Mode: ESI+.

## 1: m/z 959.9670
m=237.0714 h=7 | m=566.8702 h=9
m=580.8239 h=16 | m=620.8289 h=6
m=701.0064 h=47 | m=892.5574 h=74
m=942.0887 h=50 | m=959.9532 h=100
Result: Not annotated.

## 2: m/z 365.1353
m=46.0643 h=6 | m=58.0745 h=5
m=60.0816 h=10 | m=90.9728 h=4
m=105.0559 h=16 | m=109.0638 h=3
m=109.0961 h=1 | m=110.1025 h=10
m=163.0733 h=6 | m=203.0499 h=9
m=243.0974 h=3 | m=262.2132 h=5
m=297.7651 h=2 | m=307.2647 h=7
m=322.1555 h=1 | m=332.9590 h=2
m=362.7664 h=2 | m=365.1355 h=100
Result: No annotation.

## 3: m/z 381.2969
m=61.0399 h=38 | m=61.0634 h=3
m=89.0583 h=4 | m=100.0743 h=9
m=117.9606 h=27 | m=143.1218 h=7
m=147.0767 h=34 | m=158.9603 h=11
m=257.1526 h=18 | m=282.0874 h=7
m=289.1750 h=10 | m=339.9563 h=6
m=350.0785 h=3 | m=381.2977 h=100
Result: Unknown.

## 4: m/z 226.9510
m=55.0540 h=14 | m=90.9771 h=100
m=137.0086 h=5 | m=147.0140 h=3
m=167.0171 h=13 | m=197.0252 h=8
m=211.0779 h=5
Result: No annotation.

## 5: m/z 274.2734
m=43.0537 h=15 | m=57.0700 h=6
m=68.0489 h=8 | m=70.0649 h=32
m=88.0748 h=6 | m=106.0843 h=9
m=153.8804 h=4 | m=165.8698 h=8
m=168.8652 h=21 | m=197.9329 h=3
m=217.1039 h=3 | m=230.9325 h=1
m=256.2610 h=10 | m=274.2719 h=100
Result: Ion C16H36NO2+, likely [M+H]+ of C16H35NO2; structure open.
Chance of each structure: Lauryldiethanolamine, CCCCCCCCCCCCN(CCO)CCO as [M+H]+, p=0.33; Palmitic acid, CCCCCCCCCCCCCCCC(=O)O as [M+NH4]+, p=0.06; other, p=0.61
Peak formulas, by exact mass: 274.2719 = C16H36NO2+ precursor; 88.0748 = C4H10NO+; 70.0649 = C4H8N+; 68.0489 = C4H6N+; 57.0700 = C4H9+; 43.0537 = C3H7+

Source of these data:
Species: Homo sapiens
MS platform: 6545 Q-TOF LC/MS
Data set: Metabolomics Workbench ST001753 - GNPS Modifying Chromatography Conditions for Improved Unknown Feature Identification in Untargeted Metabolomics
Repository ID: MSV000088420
